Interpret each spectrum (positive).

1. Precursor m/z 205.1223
91.0548	13.50% C7H7+
105.0701	29.30% C8H9+
107.0857	16.31% C8H11+ loss of C5H6O2
117.0702	21.12% C9H9+ loss of C4H8O2
119.0857	22.81% C9H11+ loss of C4H6O2
121.0651	21.98% C8H9O+ loss of C5H8O
121.1011	15.15% C9H13+ loss of C4H4O2
131.0856	42.33% C10H11+ loss of C3H6O2
133.1014	16.39% C10H13+ loss of C3H4O2
135.0805	18.26% C9H11O+ loss of C4H6O
145.0650	19.10% C10H9O+ loss of C3H8O
145.1012	67.19% C11H13+ loss of C2H4O2
149.0961	15.04% C10H13O+ loss of C3H4O
159.0806	33.86% C11H11O+ loss of C2H6O
159.1168	68.36% C12H15+ loss of CH2O2
163.0754	17.54% C10H11O2+ loss of C3H6
163.1117	25.83% C11H15O+ loss of C2H2O
177.0907	21.83% C11H13O2+ loss of C2H4
177.1272	17.71% C12H17O+ loss of CO
187.0754	14.77%
187.1118	23.00% C13H15O+ loss of H2O
205.1218	100.00% C13H17O2+ precursor
Call: Composition C13H17O2+; not identified further. Retention time: 320 s.

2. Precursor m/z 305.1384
107.0858	42.38% C8H11+
143.0854	41.89% C11H11+
145.1008	45.43% C11H13+
157.1013	62.06% C12H13+
159.1168	42.99% C12H15+
161.0957	40.72% C11H13O+
171.1167	64.65% C13H15+
185.0963	39.82% C13H13O+
187.1122	36.72% C13H15O+
199.1117	59.03% C14H15O+
203.1068	51.17% C13H15O2+
213.1275	40.06% C15H17O+ loss of C2H4O4
217.1219	49.83% C14H17O2+ loss of C3H4O3
231.1378	45.75% C15H19O2+ loss of C2H2O3
241.1229	44.97% C16H17O2+ loss of CH2O2 + H2O
245.1173	60.40% C15H17O3+ loss of C2H4O2
255.0760	42.55%
259.1325	62.21%
259.1685	49.27%
287.1288	45.19% C17H19O4+ loss of H2O
287.1604	43.82%
305.1379	100.00% C17H21O5+ precursor
Call: Composition C17H21O5+; not identified further. Retention time: 321 s.

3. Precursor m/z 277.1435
119.0859	38.96% C9H11+
143.0855	46.34% C11H11+
145.1013	57.67% C11H13+
147.0802	42.72% C10H11O+
157.1015	64.45% C12H13+
159.1169	49.17% C12H15+
161.0961	48.17% C11H13O+
171.1168	69.58% C13H15+
175.0753	40.36% C11H11O2+
175.1116	42.77% C12H15O+
185.0954	42.82%
185.1322	49.32% C14H17+ loss of C2H4O4
189.0907	51.86% C12H13O2+ loss of C4H8O2
189.1274	43.14% C13H17O+ loss of C3H4O3
203.1061	53.81%
213.1270	47.31% C15H17O+ loss of CH2O2 + H2O
217.0856	48.12% C13H13O3+ loss of C3H8O
217.1222	72.46% C14H17O2+ loss of C2H4O2
231.1004	47.29%
231.1382	84.23% C15H19O2+ loss of CH2O2
259.1329	52.78% C16H19O3+ loss of H2O
277.1442	100.00% C16H21O4+ precursor
Call: Composition C16H21O4+; not identified further. Retention time: 324 s.

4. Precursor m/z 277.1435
69.0342	90.23% C4H5O+
87.0445	78.03% C4H7O2+
119.0860	47.68% C9H11+
143.0854	45.31% C11H11+
145.1014	47.07% C11H13+
147.0802	39.55% C10H11O+
157.1014	51.95% C12H13+
161.0965	47.46% C11H13O+
171.1167	60.01% C13H15+
173.0954	41.48%
175.0757	40.14% C11H11O2+
175.1118	37.82% C12H15O+
185.0964	38.48% C13H13O+ loss of C3H8O3
189.0913	46.19% C12H13O2+ loss of C4H8O2
189.1270	35.94% C13H17O+ loss of C3H4O3
199.1120	35.11% C14H15O+ loss of C2H6O3
203.1066	44.07% C13H15O2+ loss of C3H6O2
217.0846	51.03%
217.1220	69.87% C14H17O2+ loss of C2H4O2
231.1399	70.26%
259.1334	56.74% C16H19O3+ loss of H2O
277.1440	100.00% C16H21O4+ precursor
Call: Composition C16H21O4+; not identified further. Retention time: 330 s.

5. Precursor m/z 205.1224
93.0706	13.73% C7H9+
105.0704	23.65% C8H9+
117.0702	23.32% C9H9+ loss of C4H8O2
119.0858	22.47% C9H11+ loss of C4H6O2
121.0648	25.95% C8H9O+ loss of C5H8O
121.1018	14.28% C9H13+ loss of C4H4O2
131.0857	45.68% C10H11+ loss of C3H6O2
133.1013	13.37% C10H13+ loss of C3H4O2
135.0808	20.51% C9H11O+ loss of C4H6O
145.0647	25.98% C10H9O+ loss of C3H8O
145.1013	64.70% C11H13+ loss of C2H4O2
149.0957	15.38% C10H13O+ loss of C3H4O
159.0803	37.21% C11H11O+ loss of C2H6O
159.1169	69.87% C12H15+ loss of CH2O2
161.0960	20.57% C11H13O+ loss of C2H4O
163.0756	25.95% C10H11O2+ loss of C3H6
163.1119	25.37% C11H15O+ loss of C2H2O
177.0909	23.94% C11H13O2+ loss of C2H4
177.1278	21.70% C12H17O+ loss of CO
187.0751	18.40%
187.1120	31.96% C13H15O+ loss of H2O
205.1218	100.00% C13H17O2+ precursor
Call: Composition C13H17O2+; not identified further. Retention time: 331 s.

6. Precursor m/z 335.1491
81.0705	38.38% C6H9+
83.0499	38.79% C5H7O+
119.0860	39.40% C9H11+
133.1015	39.77% C10H13+
145.1014	45.51% C11H13+
157.1014	41.36% C12H13+
159.1168	48.27% C12H15+
161.0967	37.99% C11H13O+
171.1169	39.99% C13H15+
173.0963	45.73% C12H13O+
183.1173	44.58% C14H15+
187.1118	50.68% C13H15O+
201.1267	45.39%
215.1071	48.27% C14H15O2+
229.1226	65.97% C15H17O2+
243.1375	52.83%
257.1172	38.13% C16H17O3+ loss of C2H6O3
271.1334	71.14% C17H19O3+ loss of CH2O2 + H2O
271.1698	39.14%
289.1440	70.41% C17H21O4+ loss of CH2O2
317.1383	42.07% C18H21O5+ loss of H2O
335.1485	100.00% C18H23O6+ precursor
Call: Composition C18H23O6+; not identified further. Retention time: 333 s.

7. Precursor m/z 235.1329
105.0703	45.87% C8H9+
107.0860	23.40% C8H11+
119.0857	48.73% C9H11+
133.0648	23.40% C9H9O+
133.1013	42.80% C10H13+
135.0804	21.35% C9H11O+
145.1017	21.83% C11H13+ loss of C3H6O3
147.0805	50.78% C10H11O+ loss of C4H8O2
147.1168	45.07% C11H15+ loss of C3H4O3
151.0754	36.94% C9H11O2+ loss of C5H8O
157.1005	24.05%
161.0602	22.05%
161.0962	42.29% C11H13O+ loss of C3H6O2
161.1323	27.86% C12H17+ loss of C2H2O3
171.1172	29.44% C13H15+ loss of CH2O2 + H2O
175.0756	39.67%
175.1118	69.92% C12H15O+ loss of C2H4O2
189.0914	33.23% C12H13O2+ loss of C2H6O
189.1275	70.61% C13H17O+ loss of CH2O2
193.1217	25.54%
217.1220	64.31% C14H17O2+ loss of H2O
235.1330	100.00% C14H19O3+ precursor
Call: Level 3: related to the [M+H-2H2O]+ ion of artemisinin, CC1CCC2C(C)C(=O)OC3OC4(C)CCC1C32OO4, with -C (-12.0000 Da). 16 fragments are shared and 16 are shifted. Ion formula C14H19O3+. The link is tentative. Retention time: 335 s.

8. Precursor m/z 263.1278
83.0496	25.56% C5H7O+
93.0704	16.89% C7H9+
105.0702	40.45% C8H9+
107.0860	15.78% C8H11+
119.0856	15.52% C9H11+
121.0650	40.50% C8H9O+
133.0649	30.49% C9H9O+
133.1012	16.69% C10H13+
135.0804	30.47% C9H11O+
147.1168	15.92% C11H15+
151.0754	87.70% C9H11O2+
161.0963	15.98% C11H13O+
161.1323	14.89%
171.1167	18.60%
175.1117	36.30% C12H15O+ loss of C3H4O3
189.1274	45.09% C13H17O+ loss of C2H2O3
193.1220	21.79% C12H17O2+ loss of C3H2O2
199.1120	20.42% C14H15O+ loss of CH2O2 + H2O
203.1063	19.75% C13H15O2+ loss of C2H4O2
217.1223	100.00% C14H17O2+ loss of CH2O2
235.1327	20.13% C14H19O3+ loss of CO
263.1281	23.14% C15H19O4+ precursor
Call: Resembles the [M+H]+ spectrum of 7alpha-Hydroxydehydrocostus lactone (C=C1CCC2(O)C(=C)C(=O)OC2C2C(=C)CCC12, m/z 247.1329); the precursor differs by +O. (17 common, 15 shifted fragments) That gives C15H18O4 ([M+H]+). The formula is firmer than the structure. Retention time: 336 s.

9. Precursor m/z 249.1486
93.0705	32.13% C7H9+
105.0702	36.84% C8H9+
119.0858	57.71% C9H11+
133.1013	50.24% C10H13+
143.0853	37.87% C11H11+
145.1013	41.75% C11H13+
147.0806	41.33% C10H11O+
147.1169	29.88% C11H15+
157.1011	41.36% C12H13+ loss of C3H8O3
159.1167	38.62% C12H15+ loss of C3H6O3
161.0961	59.47% C11H13O+ loss of C4H8O2
161.1321	33.08% C12H17+ loss of C3H4O3
171.1174	31.84% C13H15+ loss of C2H6O3
175.0752	41.72% C11H11O2+ loss of C4H10O
175.1121	55.62% C12H15O+ loss of C3H6O2
185.1324	31.81% C14H17+ loss of CH2O2 + H2O
189.0909	73.34% C12H13O2+ loss of C3H8O
189.1279	61.72% C13H17O+ loss of C2H4O2
203.1070	72.66% C13H15O2+ loss of C2H6O
203.1424	66.06%
231.1379	43.75% C15H19O2+ loss of H2O
249.1489	100.00% C15H21O3+ precursor
Call: Likely formula C15H20O3 ([M+H]+, ion C15H21O3+). Retention time: 341 s.

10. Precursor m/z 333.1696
81.0705	35.42% C6H9+
93.0703	37.82% C7H9+
107.0859	40.50% C8H11+
119.0856	43.85% C9H11+
147.0804	33.30% C10H11O+
157.1014	49.73% C12H13+
159.1169	37.18% C12H15+
171.1169	44.58% C13H15+
185.0960	37.04% C13H13O+
199.1121	48.85% C14H15O+
213.1273	40.75% C15H17O+
227.1075	35.55% C15H15O2+
227.1438	43.53% C16H19O+
241.1217	39.92%
241.1582	41.46%
255.1376	35.33%
269.1532	58.98%
273.1486	37.67% C17H21O3+ loss of C2H4O2
287.1282	33.50% C17H19O4+ loss of C2H6O
287.1644	69.29% C18H23O3+ loss of CH2O2
315.1591	62.50% C19H23O4+ loss of H2O
333.1696	100.00% C19H25O5+ precursor
Call: Composition C19H25O5+; not identified further. Retention time: 345 s.

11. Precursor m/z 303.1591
119.0861	31.05% C9H11+
145.1009	28.27% C11H13+
157.1015	34.52% C12H13+
159.0810	30.42% C11H11O+
159.1165	31.25% C12H15+
169.1018	33.98% C13H13+
171.1168	40.72% C13H15+
173.0962	40.87% C12H13O+
187.1117	30.08% C13H15O+
197.0965	35.01% C14H13O+
197.1327	30.69% C15H17+
201.0919	30.79% C13H13O2+
211.1121	28.08% C15H15O+ loss of C3H8O3
215.1045	31.59%
229.1222	44.17% C15H17O2+ loss of C3H6O2
243.0998	33.20%
243.1369	52.73%
257.1185	33.98% C16H17O3+ loss of C2H6O
257.1535	66.41% C17H21O2+ loss of CH2O2
285.1145	34.52%
285.1495	42.36% C18H21O3+ loss of H2O
303.1587	100.00% C18H23O4+ precursor
Call: Composition C18H23O4+; not identified further. Retention time: 345 s.

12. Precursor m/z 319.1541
107.0862	36.50% C8H11+
119.0859	38.87% C9H11+
143.0857	33.11% C11H11+
145.1009	36.16% C11H13+
157.1010	47.92% C12H13+
159.1170	41.36% C12H15+
161.0962	32.67% C11H13O+
171.1171	50.73% C13H15+
173.0965	36.79% C12H13O+
185.1323	46.61% C14H17+
199.1125	44.36% C14H15O+
213.0915	36.25% C14H13O2+
213.1274	55.03% C15H17O+
227.1429	43.70% C16H19O+ loss of C2H4O4
231.1388	35.79% C15H19O2+ loss of C3H4O3
241.1224	36.79% C16H17O2+ loss of C2H6O3
255.1381	45.92% C17H19O2+ loss of CH2O2 + H2O
259.1334	44.56% C16H19O3+ loss of C2H4O2
273.1487	74.76% C17H21O3+ loss of CH2O2
301.1436	44.97% C18H21O4+ loss of H2O
301.1808	36.11%
319.1533	100.00% C18H23O5+ precursor
Call: Likely formula C18H22O5 ([M+H]+, ion C18H23O5+). Retention time: 346 s.

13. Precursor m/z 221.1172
81.0704	5.45% C6H9+
83.0497	22.80% C5H7O+
85.0289	33.67% C4H5O2+
105.0701	12.95% C8H9+
107.0857	6.32% C8H11+
119.0858	17.88% C9H11+
133.0651	6.18% C9H9O+ loss of C4H8O2
133.1013	21.41% C10H13+ loss of C3H4O3
137.0595	7.89% C8H9O2+ loss of C5H8O
137.0961	20.48% C9H13O+ loss of C4H4O2
147.0806	9.43% C10H11O+ loss of C3H6O2
147.1169	27.08% C11H15+ loss of C2H2O3
161.0607	10.14% C10H9O2+ loss of C3H8O
161.0962	100.00% C11H13O+ loss of C2H4O2
161.1316	7.97%
163.0754	15.87% C10H11O2+ loss of C3H6O
165.0546	38.75% C9H9O3+ loss of C4H8
175.0757	5.63% C11H11O2+ loss of C2H6O
175.1119	13.87% C12H15O+ loss of CH2O2
175.1483	9.54%
203.1067	34.18% C13H15O2+ loss of H2O
221.1153	25.20% C13H17O3+ precursor
Call: Composition C13H17O3+; not identified further. Retention time: 348 s.

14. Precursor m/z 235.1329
105.0703	38.62% C8H9+
107.0860	27.93% C8H11+
119.0858	50.15% C9H11+
133.0651	20.76% C9H9O+
133.1013	42.41% C10H13+
143.0853	25.22% C11H11+ loss of C3H8O3
145.1012	25.93% C11H13+ loss of C3H6O3
147.0806	49.76% C10H11O+ loss of C4H8O2
147.1170	44.34% C11H15+ loss of C3H4O3
151.0754	21.45% C9H11O2+ loss of C5H8O
157.1013	21.97%
161.0596	23.68%
161.0963	54.49% C11H13O+ loss of C3H6O2
161.1322	27.83% C12H17+ loss of C2H2O3
171.1170	24.05% C13H15+ loss of CH2O2 + H2O
175.0755	53.03%
175.1117	50.93% C12H15O+ loss of C2H4O2
189.0911	36.52% C12H13O2+ loss of C2H6O
189.1275	73.58% C13H17O+ loss of CH2O2
217.0861	31.08%
217.1222	38.35% C14H17O2+ loss of H2O
235.1315	100.00% C14H19O3+ precursor
Call: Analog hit: artemisinin | CC1CCC2C(C)C(=O)OC3OC4(C)CCC1C32OO4 | [M+H-2H2O]+ | delta -12.0000 | -C. (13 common, 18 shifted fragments) That gives C14H19O3+. The formula is firmer than the structure. Retention time: 348 s.

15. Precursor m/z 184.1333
55.0549	19.42% C4H7+
57.0706	14.00% C4H9+
67.0549	13.84% C5H7+
69.0705	54.30% C5H9+
79.0549	19.14% C6H7+
81.0704	32.76% C6H9+
83.0496	11.92% C5H7O+
86.0606	14.10% C4H8NO+ loss of C6H10O
93.0703	50.20% C7H9+ loss of C3H9NO2
95.0861	21.26% C7H11+ loss of C3H7NO2
97.0653	21.48% C6H9O+ loss of C4H9NO
97.1016	51.66% C7H13+ loss of C3H5NO2
100.0762	17.42% C5H10NO+ loss of C5H8O
107.0858	18.12% C8H11+ loss of C2H7NO2
111.1172	14.50% C8H15+ loss of C2H3NO2
121.1015	100.00% C9H13+ loss of CH5NO2
131.0855	11.09% C10H11+ loss of 2 H2O + NH3
138.1279	49.27% C9H16N+ loss of CH2O2
139.1118	51.76% C9H15O+ loss of CH3NO
149.0964	14.47% C10H13O+ loss of H2O + NH3
156.1384	21.98% C9H18NO+ loss of CO
184.1341	55.03% C10H18NO2+ precursor
Call: Composition C10H18NO2+; not identified further. Retention time: 348 s.

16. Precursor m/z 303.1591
157.1012	29.76% C12H13+
159.0802	21.07% C11H11O+
159.1168	21.52% C12H15+
169.1014	19.65% C13H13+
171.1168	25.90% C13H15+
173.0961	24.61% C12H13O+
183.0437	35.42%
183.1170	27.32% C14H15+
187.0754	36.13% C12H11O2+
187.1120	22.74% C13H15O+
197.1321	26.56% C15H17+
211.1120	22.22% C15H15O+ loss of C3H8O3
215.0703	100.00% C13H11O3+ loss of C5H12O
215.1042	25.37%
229.1209	23.71%
243.1037	20.09%
243.1362	28.12%
257.1195	20.32%
257.1538	52.10% C17H21O2+ loss of CH2O2
285.1183	20.30%
285.1494	26.03% C18H21O3+ loss of H2O
303.1594	60.79% C18H23O4+ precursor
Call: Composition C18H23O4+; not identified further. Retention time: 353 s.

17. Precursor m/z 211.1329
71.0498	13.78% C4H7O+
95.0860	6.65% C7H11+
107.0858	5.60% C8H11+
109.0651	4.89% C7H9O+
111.0444	21.22% C6H7O2+
113.0602	4.58% C6H9O2+ loss of C6H10O
123.0807	100.00% C8H11O+ loss of C4H8O2
123.1168	4.24% C9H15+ loss of C3H4O3
125.0963	17.74% C8H13O+ loss of C4H6O2
127.0756	5.26% C7H11O2+ loss of C5H8O
137.0596	4.70% C8H9O2+ loss of C4H10O
141.0911	6.27% C8H13O2+ loss of C4H6O
151.0755	4.19% C9H11O2+ loss of C3H8O
151.1118	17.79% C10H15O+ loss of C2H4O2
153.0911	85.89% C9H13O2+ loss of C3H6O
165.1274	11.67% C11H17O+ loss of CH2O2
193.1223	10.24% C12H17O2+ loss of H2O
211.1322	81.20% C12H19O3+ precursor
Call: Composition C12H19O3+; not identified further. Retention time: 363 s.

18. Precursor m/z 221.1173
105.0703	24.66% C8H9+
107.0861	16.42% C8H11+
119.0859	33.33% C9H11+
133.1014	35.74% C10H13+ loss of C3H4O3
137.0597	14.00% C8H9O2+ loss of C5H8O
147.0805	18.96% C10H11O+ loss of C3H6O2
147.1166	21.75% C11H15+ loss of C2H2O3
157.1015	13.24% C12H13+ loss of CH2O2 + H2O
161.0596	18.92% C10H9O2+ loss of C3H8O
161.0962	54.30% C11H13O+ loss of C2H4O2
161.1325	26.59%
175.0757	20.65% C11H11O2+ loss of C2H6O
175.1119	38.16% C12H15O+ loss of CH2O2
175.1482	16.63%
179.1068	27.03% C11H15O2+ loss of C2H2O
188.0831	13.70% C12H12O2+•
189.0548	13.53%
189.0908	22.85% C12H13O2+ loss of CH4O
193.1218	13.24%
203.0708	19.82%
203.1067	22.94% C13H15O2+ loss of H2O
221.1166	100.00% C13H17O3+ precursor
Call: Composition C13H17O3+; not identified further. Retention time: 365 s.

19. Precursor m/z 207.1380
91.0549	11.02% C7H7+
93.0704	12.29% C7H9+
105.0702	30.18% C8H9+
107.0858	16.49% C8H11+
109.0650	9.41% C7H9O+ loss of C6H10O
119.0858	38.33% C9H11+ loss of C4H8O2
121.1016	17.60% C9H13+ loss of C4H6O2
123.0807	13.28% C8H11O+ loss of C5H8O
133.0650	9.67% C9H9O+ loss of C4H10O
133.1012	22.66% C10H13+ loss of C3H6O2
145.1013	11.11% C11H13+ loss of C2H6O2
147.0442	14.43%
147.0807	27.66% C10H11O+ loss of C3H8O
147.1168	40.19% C11H15+ loss of C2H4O2
149.0961	100.00% C10H13O+ loss of C3H6O
161.0962	22.69% C11H13O+ loss of C2H6O
161.1325	23.52% C12H17+ loss of CH2O2
165.0912	11.95% C10H13O2+ loss of C3H6
165.1276	10.90% C11H17O+ loss of C2H2O
179.1065	10.17% C11H15O2+ loss of C2H4
189.1272	25.27% C13H17O+ loss of H2O
207.1373	48.56% C13H19O2+ precursor
Call: Likely formula C13H18O2 ([M+H]+, ion C13H19O2+). Retention time: 369 s.
Chance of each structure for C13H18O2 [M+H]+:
4-Oxo-b-ionone, CC(=O)C=CC1=C(C)C(=O)CCC1(C)C (0.07)
CC1=CCC2(O1)C(C)=CC(=O)CC2(C)C (0.06)
3,5,5-trimethyl-4-[(E)-3-oxobut-1-enyl]cyclohex-3-en-1-one, CC(=O)C=CC1=C(C)CC(=O)CC1(C)C (0.05)
something else (0.82)

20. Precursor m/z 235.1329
81.0704	13.53% C6H9+
93.0703	16.83% C7H9+
95.0498	13.93% C6H7O+
95.0858	14.37% C7H11+
105.0702	23.62% C8H9+
107.0860	20.89% C8H11+
119.0858	30.03% C9H11+
123.0442	100.00% C7H7O2+
133.1013	30.66% C10H13+
135.0805	17.05% C9H11O+
145.1014	16.96% C11H13+ loss of C3H6O3
147.0806	26.68% C10H11O+ loss of C4H8O2
147.1169	23.75% C11H15+ loss of C3H4O3
161.0961	22.12% C11H13O+ loss of C3H6O2
161.1325	22.88% C12H17+ loss of C2H2O3
171.1168	20.45% C13H15+ loss of CH2O2 + H2O
175.0754	23.47% C11H11O2+ loss of C3H8O
175.1117	30.98% C12H15O+ loss of C2H4O2
189.0914	17.24% C12H13O2+ loss of C2H6O
189.1275	34.50% C13H17O+ loss of CH2O2
217.1220	21.58% C14H17O2+ loss of H2O
235.1334	49.49% C14H19O3+ precursor
Call: Composition C14H19O3+; not identified further. Retention time: 372 s.

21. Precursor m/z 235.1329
105.0701	54.59% C8H9+
107.0859	37.40% C8H11+
119.0858	82.86% C9H11+
121.1014	27.86% C9H13+
133.0648	32.76% C9H9O+
133.1011	55.66% C10H13+
143.0856	29.05% C11H11+ loss of C3H8O3
145.1015	33.20% C11H13+ loss of C3H6O3
147.0802	63.23% C10H11O+ loss of C4H8O2
147.1167	56.84% C11H15+ loss of C3H4O3
157.1012	35.38% C12H13+ loss of C2H6O3
161.0961	67.58% C11H13O+ loss of C3H6O2
161.1323	38.84% C12H17+ loss of C2H2O3
171.1171	36.91% C13H15+ loss of CH2O2 + H2O
175.0753	77.83% C11H11O2+ loss of C3H8O
175.1118	80.03% C12H15O+ loss of C2H4O2
175.1483	31.54%
189.0912	37.38%
189.1275	73.14% C13H17O+ loss of CH2O2
217.0855	29.59%
217.1222	53.42% C14H17O2+ loss of H2O
235.1329	100.00% C14H19O3+ precursor
Call: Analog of Terrecyclic Acid (C=C1C(=O)CC2C3CCC(C(=O)O)C12CC3(C)C); mass difference -14.0157, -CH2. (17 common, 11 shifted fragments) Formula C14H18O3, [M+H]+. The formula is firmer than the structure. Retention time: 377 s.

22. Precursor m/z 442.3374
57.0341	4.93% C3H5O+
57.0705	7.24% C4H9+
59.0498	100.00% C3H7O+
74.0970	87.30%
117.0913	21.97% C6H13O2+
218.8247	6.92%
Call: Composition C21H48NO8+; not identified further. Class: Organooxygen compounds. Retention time: 378 s.

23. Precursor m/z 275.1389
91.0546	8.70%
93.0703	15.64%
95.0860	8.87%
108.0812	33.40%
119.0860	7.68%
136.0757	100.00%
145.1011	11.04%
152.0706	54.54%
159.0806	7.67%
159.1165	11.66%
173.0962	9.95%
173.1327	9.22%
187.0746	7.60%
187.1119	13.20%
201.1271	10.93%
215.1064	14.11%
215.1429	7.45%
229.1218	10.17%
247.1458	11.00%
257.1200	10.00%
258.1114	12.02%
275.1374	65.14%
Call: Unassigned. Retention time: 383 s.

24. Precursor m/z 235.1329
105.0703	8.01% C8H9+
107.0859	4.93% C8H11+
119.0858	9.87% C9H11+
131.0858	5.29% C10H11+
133.0654	4.59% C9H9O+
133.1013	14.77% C10H13+
147.0806	7.04% C10H11O+ loss of C4H8O2
147.1169	10.00% C11H15+ loss of C3H4O3
151.0756	4.17% C9H11O2+ loss of C5H8O
157.1018	4.74% C12H13+ loss of C2H6O3
161.0965	7.93% C11H13O+ loss of C3H6O2
161.1330	6.38% C12H17+ loss of C2H2O3
171.1172	4.60% C13H15+ loss of CH2O2 + H2O
175.0757	9.95% C11H11O2+ loss of C3H8O
175.1118	11.23% C12H15O+ loss of C2H4O2
177.0911	100.00% C11H13O2+ loss of C3H6O
189.0915	5.98% C12H13O2+ loss of C2H6O
189.1276	11.68% C13H17O+ loss of CH2O2
193.1220	4.05% C12H17O2+ loss of C2H2O
217.0862	8.84%
217.1221	9.83% C14H17O2+ loss of H2O
235.1326	82.13% C14H19O3+ precursor
Call: Composition C14H19O3+; not identified further. Retention time: 385 s.

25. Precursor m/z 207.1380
69.0342	34.77% C4H5O+
85.0289	44.09% C4H5O2+
91.0545	24.39% C7H7+
93.0702	22.53% C7H9+
105.0701	43.82% C8H9+
107.0860	27.91% C8H11+
119.0858	71.63% C9H11+ loss of C4H8O2
121.1015	37.67% C9H13+ loss of C4H6O2
123.0807	31.23% C8H11O+ loss of C5H8O
133.0650	23.68% C9H9O+ loss of C4H10O
133.1013	49.41% C10H13+ loss of C3H6O2
139.1119	26.66% C9H15O+ loss of C4H4O
147.0804	55.27% C10H11O+ loss of C3H8O
147.1169	68.46% C11H15+ loss of C2H4O2
149.0960	27.29% C10H13O+ loss of C3H6O
161.0965	43.07% C11H13O+ loss of C2H6O
161.1327	57.08% C12H17+ loss of CH2O2
165.0908	26.71% C10H13O2+ loss of C3H6
165.1270	25.59% C11H17O+ loss of C2H2O
189.0917	22.51%
189.1277	50.29% C13H17O+ loss of H2O
207.1371	100.00% C13H19O2+ precursor
Call: Composition C13H19O2+; not identified further. Retention time: 388 s.

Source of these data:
Source given for the study: environmental samples
Instrument: Q Exactive HF
Study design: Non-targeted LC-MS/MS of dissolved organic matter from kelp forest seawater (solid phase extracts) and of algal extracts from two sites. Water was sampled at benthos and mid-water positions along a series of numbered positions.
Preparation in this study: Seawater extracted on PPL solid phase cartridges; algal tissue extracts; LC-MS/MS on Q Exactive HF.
Material: seawater dissolved organic matter
Extract: PPL solid phase extraction
Setting: kelp forest site 2
Water position: Mid_water
Title: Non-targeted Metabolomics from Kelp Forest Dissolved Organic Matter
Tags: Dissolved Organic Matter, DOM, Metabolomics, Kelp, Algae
